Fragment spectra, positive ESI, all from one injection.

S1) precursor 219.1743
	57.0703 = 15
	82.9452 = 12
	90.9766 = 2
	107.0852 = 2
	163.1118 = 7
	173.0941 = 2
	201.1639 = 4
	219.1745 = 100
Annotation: C15H23O+; most likely C15H22O as [M+H]+. No structure assigned. (p = 0.92). RT 395 s.
Ranked candidates: 3,5-Di-tert-butylbenzaldehyde, CC(C)(C)c1cc(C=O)cc(C(C)(C)C)c1 as [M+H]+ (0.37); 3,5-Di-tert-butyl-4-hydroxybenzyl alcohol, CC(C)(C)c1cc(CO)cc(C(C)(C)C)c1O as [M+H-H2O]+ (0.05); something else (0.58)
Fragment ions: 57.0703 = C4H9+ loss of C11H14O; 107.0852 = C8H11+ loss of C7H12O; 163.1118 = C11H15O+ loss of C4H8; 201.1639 = C15H21+ loss of H2O; 219.1745 = precursor

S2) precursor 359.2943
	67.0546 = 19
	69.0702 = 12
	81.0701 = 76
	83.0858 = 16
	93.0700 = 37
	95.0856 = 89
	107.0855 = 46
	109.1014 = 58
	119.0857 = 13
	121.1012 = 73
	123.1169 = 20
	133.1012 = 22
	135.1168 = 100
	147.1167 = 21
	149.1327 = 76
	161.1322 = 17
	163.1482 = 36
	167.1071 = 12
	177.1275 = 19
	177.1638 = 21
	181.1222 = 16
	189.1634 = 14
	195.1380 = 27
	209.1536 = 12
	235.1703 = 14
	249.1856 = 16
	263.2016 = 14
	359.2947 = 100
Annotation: Lithocholic acid, C24H40O3, [M+H-H2O]+, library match (level 2). SMILES CC(CCC(=O)O)C1CCC2C3CCC4CC(O)CCC4(C)C3CCC12C. Compound class: Lipids and lipid-like molecules / Steroids and steroid derivatives. RT 395 s.
Fragment ions: 67.0546 = C5H7+; 69.0702 = C5H9+; 81.0701 = C6H9+; 83.0858 = C6H11+; 93.0700 = C7H9+; 95.0856 = C7H11+; 107.0855 = C8H11+; 109.1014 = C8H13+; 119.0857 = C9H11+; 121.1012 = C9H13+; 123.1169 = C9H15+; 133.1012 = C10H13+; 135.1168 = C10H15+; 147.1167 = C11H15+; 149.1327 = C11H17+; 161.1322 = C12H17+ loss of C12H22O2; 163.1482 = C12H19+ loss of C12H20O2; 167.1071 = C10H15O2+ loss of C14H24; 177.1275 = C12H17O+ loss of C12H22O; 177.1638 = C13H21+ loss of C11H18O2; 181.1222 = C11H17O2+ loss of C13H22; 189.1634 = C14H21+ loss of C10H18O2; 195.1380 = C12H19O2+ loss of C12H20; 209.1536 = C13H21O2+ loss of C11H18; 235.1703 = C15H23O2+ loss of C9H16; 249.1856 = C16H25O2+ loss of C8H14; 263.2016 = C17H27O2+ loss of C7H12; 359.2947 = precursor

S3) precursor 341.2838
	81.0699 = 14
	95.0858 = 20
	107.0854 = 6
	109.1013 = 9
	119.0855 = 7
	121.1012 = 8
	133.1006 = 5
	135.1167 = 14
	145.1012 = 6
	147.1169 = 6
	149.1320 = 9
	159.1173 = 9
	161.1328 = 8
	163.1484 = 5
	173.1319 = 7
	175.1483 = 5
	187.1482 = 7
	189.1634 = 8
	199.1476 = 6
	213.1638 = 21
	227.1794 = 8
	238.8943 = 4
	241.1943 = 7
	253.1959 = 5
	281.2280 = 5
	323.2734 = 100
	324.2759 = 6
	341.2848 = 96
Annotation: The ion is C24H37O+. Likely class: Steroids and steroid derivatives. (p = 1.00). RT 396 s.
Fragment ions: 81.0699 = C6H9+; 95.0858 = C7H11+; 107.0854 = C8H11+; 109.1013 = C8H13+; 119.0855 = C9H11+; 121.1012 = C9H13+; 133.1006 = C10H13+; 135.1167 = C10H15+; 145.1012 = C11H13+ loss of C13H24O; 147.1169 = C11H15+ loss of C13H22O; 149.1320 = C11H17+ loss of C13H20O; 159.1173 = C12H15+ loss of C12H22O; 161.1328 = C12H17+ loss of C12H20O; 163.1484 = C12H19+ loss of C12H18O; 173.1319 = C13H17+ loss of C11H20O; 175.1483 = C13H19+ loss of C11H18O; 187.1482 = C14H19+ loss of C10H18O; 189.1634 = C14H21+ loss of C10H16O; 199.1476 = C15H19+ loss of C9H18O; 213.1638 = C16H21+ loss of C8H16O; 227.1794 = C17H23+ loss of C7H14O; 241.1943 = C18H25+ loss of C6H12O; 253.1959 = C19H25+ loss of C5H12O; 323.2734 = C24H35+ loss of H2O; 341.2848 = precursor

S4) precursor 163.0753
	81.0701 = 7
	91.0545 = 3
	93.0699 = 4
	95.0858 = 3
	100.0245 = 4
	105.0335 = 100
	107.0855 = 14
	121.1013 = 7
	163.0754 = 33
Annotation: The ion is C10H11O2+. (p = 1.00). RT 396 s.
Fragment ions: 81.0701 = C6H9+ loss of C4H2O2; 105.0335 = C7H5O+ loss of C3H6O; 107.0855 = C8H11+ loss of C2O2; 163.0754 = precursor

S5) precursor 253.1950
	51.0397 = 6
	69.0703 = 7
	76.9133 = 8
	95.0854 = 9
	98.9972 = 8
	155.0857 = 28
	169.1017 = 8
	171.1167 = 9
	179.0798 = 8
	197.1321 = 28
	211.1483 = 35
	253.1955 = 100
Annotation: The ion is C19H25+. (p = 1.00). RT 398 s.
Fragment ions: 69.0703 = C5H9+ loss of C14H16; 95.0854 = C7H11+ loss of C12H14; 155.0857 = C12H11+ loss of C7H14; 169.1017 = C13H13+ loss of C6H12; 171.1167 = C13H15+ loss of C6H10; 197.1321 = C15H17+ loss of C4H8; 211.1483 = C16H19+ loss of C3H6; 253.1955 = precursor

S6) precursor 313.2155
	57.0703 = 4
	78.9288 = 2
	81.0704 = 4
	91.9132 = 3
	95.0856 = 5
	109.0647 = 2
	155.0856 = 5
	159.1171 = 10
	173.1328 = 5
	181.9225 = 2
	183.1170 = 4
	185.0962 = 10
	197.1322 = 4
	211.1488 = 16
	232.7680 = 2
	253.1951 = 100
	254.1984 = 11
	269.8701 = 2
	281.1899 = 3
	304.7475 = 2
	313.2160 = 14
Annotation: The ion is C21H29O2+. Likely class: Prenol lipids. (p = 1.00). RT 399 s.
Fragment ions: 57.0703 = C4H9+; 81.0704 = C6H9+; 95.0856 = C7H11+; 155.0856 = C12H11+ loss of C9H18O2; 159.1171 = C12H15+ loss of C9H14O2; 173.1328 = C13H17+ loss of C8H12O2; 183.1170 = C14H15+ loss of C7H14O2; 185.0962 = C13H13O+ loss of C8H16O; 211.1488 = C16H19+ loss of C5H10O2; 253.1951 = C19H25+ loss of C2H4O2; 313.2160 = precursor

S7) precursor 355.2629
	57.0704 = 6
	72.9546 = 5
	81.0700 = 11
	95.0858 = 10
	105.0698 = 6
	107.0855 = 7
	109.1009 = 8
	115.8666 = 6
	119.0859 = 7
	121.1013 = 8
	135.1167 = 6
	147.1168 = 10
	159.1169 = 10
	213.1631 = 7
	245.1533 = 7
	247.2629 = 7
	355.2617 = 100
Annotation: The ion is C24H35O2+. Likely class: Steroids and steroid derivatives. (p = 0.98). RT 403 s.
Fragment ions: 57.0704 = C4H9+; 81.0700 = C6H9+; 95.0858 = C7H11+; 105.0698 = C8H9+; 107.0855 = C8H11+; 109.1009 = C8H13+; 119.0859 = C9H11+; 121.1013 = C9H13+; 135.1167 = C10H15+; 147.1168 = C11H15+; 159.1169 = C12H15+ loss of C12H20O2; 213.1631 = C16H21+ loss of C8H14O2; 245.1533 = C16H21O2+ loss of C8H14; 355.2617 = precursor

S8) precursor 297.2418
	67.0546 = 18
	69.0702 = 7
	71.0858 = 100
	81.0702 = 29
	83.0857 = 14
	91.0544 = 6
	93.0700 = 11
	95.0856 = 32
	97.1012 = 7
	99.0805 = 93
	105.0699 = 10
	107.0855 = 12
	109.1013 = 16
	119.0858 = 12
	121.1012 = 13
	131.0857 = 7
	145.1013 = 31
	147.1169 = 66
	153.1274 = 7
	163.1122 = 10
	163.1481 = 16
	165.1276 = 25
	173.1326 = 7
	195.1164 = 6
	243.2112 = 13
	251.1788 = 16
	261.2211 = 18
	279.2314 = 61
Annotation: The ion is C18H33O3+. (p = 1.00). RT 404 s.
Fragment ions: 67.0546 = C5H7+; 69.0702 = C5H9+; 71.0858 = C5H11+; 81.0702 = C6H9+; 83.0857 = C6H11+; 91.0544 = C7H7+; 93.0700 = C7H9+; 95.0856 = C7H11+; 97.1012 = C7H13+; 99.0805 = C6H11O+ loss of C12H22O2; 105.0699 = C8H9+ loss of C10H24O3; 107.0855 = C8H11+ loss of C10H22O3; 109.1013 = C8H13+ loss of C10H20O3; 119.0858 = C9H11+ loss of C9H22O3; 121.1012 = C9H13+ loss of C9H20O3; 131.0857 = C10H11+ loss of C8H22O3; 145.1013 = C11H13+ loss of C7H20O3; 147.1169 = C11H15+ loss of C7H18O3; 153.1274 = C10H17O+ loss of C8H16O2; 163.1122 = C11H15O+ loss of C7H18O2; 163.1481 = C12H19+ loss of C6H14O3; 165.1276 = C11H17O+ loss of C7H16O2; 243.2112 = C18H27+ loss of 3 H2O; 261.2211 = C18H29O+ loss of 2 H2O; 279.2314 = C18H31O2+ loss of H2O

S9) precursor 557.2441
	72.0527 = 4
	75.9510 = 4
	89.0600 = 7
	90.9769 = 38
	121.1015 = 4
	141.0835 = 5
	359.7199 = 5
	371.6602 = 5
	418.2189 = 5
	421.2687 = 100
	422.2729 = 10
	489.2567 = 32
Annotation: No confident match or formula. RT 404 s.

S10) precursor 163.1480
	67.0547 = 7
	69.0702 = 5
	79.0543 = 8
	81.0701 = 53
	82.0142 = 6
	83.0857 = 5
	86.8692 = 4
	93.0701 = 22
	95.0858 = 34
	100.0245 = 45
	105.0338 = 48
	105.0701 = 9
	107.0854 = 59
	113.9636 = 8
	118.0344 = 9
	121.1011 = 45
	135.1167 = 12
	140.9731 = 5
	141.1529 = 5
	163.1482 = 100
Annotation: The ion is C12H19+. (p = 0.99). RT 405 s.
Fragment ions: 67.0547 = C5H7+ loss of C7H12; 69.0702 = C5H9+ loss of C7H10; 79.0543 = C6H7+ loss of C6H12; 81.0701 = C6H9+ loss of C6H10; 83.0857 = C6H11+ loss of C6H8; 93.0701 = C7H9+ loss of C5H10; 95.0858 = C7H11+ loss of C5H8; 105.0701 = C8H9+ loss of C4H10; 107.0854 = C8H11+ loss of C4H8; 121.1011 = C9H13+ loss of C3H6; 135.1167 = C10H15+ loss of C2H4; 163.1482 = precursor

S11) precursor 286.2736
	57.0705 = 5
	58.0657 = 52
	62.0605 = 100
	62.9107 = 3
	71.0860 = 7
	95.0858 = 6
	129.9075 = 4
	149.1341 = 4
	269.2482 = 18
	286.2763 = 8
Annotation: Fragments are those of a N-acylethanolamine. Mass fits NAE 15:0, C17H35NO2, as [M+H]+. RT 406 s.
Fragment ions: 57.0705 = C4H9+; 58.0657 = C3H8N+; 62.0605 = C2H8NO+; 71.0860 = C5H11+; 95.0858 = C7H11+ loss of C10H25NO2; 269.2482 = C17H33O2+ loss of NH3; 286.2763 = precursor

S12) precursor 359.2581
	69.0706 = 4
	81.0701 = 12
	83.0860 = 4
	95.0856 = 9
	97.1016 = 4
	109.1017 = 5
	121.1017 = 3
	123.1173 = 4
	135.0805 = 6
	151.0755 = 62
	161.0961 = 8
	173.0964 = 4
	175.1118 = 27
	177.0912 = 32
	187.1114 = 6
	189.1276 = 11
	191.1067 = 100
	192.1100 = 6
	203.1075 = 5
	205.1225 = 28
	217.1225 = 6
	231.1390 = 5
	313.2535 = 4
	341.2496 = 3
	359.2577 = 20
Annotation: The ion is C23H35O3+. (p = 1.00). RT 408 s.
Fragment ions: 81.0701 = C6H9+; 95.0856 = C7H11+; 109.1017 = C8H13+; 123.1173 = C9H15+; 135.0805 = C9H11O+; 151.0755 = C9H11O2+; 161.0961 = C11H13O+ loss of C12H22O2; 175.1118 = C12H15O+ loss of C11H20O2; 177.0912 = C11H13O2+ loss of C12H22O; 187.1114 = C13H15O+ loss of C10H20O2; 189.1276 = C13H17O+ loss of C10H18O2; 191.1067 = C12H15O2+ loss of C11H20O; 203.1075 = C13H15O2+ loss of C10H20O; 205.1225 = C13H17O2+ loss of C10H18O; 217.1225 = C14H17O2+ loss of C9H18O; 231.1390 = C15H19O2+ loss of C8H16O; 313.2535 = C22H33O+ loss of CH2O2; 359.2577 = precursor

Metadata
Source: Rattus norvegicus
Mass spectrometer: Q Exactive
Preparation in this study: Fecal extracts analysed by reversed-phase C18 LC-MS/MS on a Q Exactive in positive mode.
Material: feces
Treatment: control diet
Setting: chronic disruption of rhythms
Data set: ONR Primary - Rat - fecal
Keywords: ONR, Stool, metabolomics, sleep, GNPS
Repository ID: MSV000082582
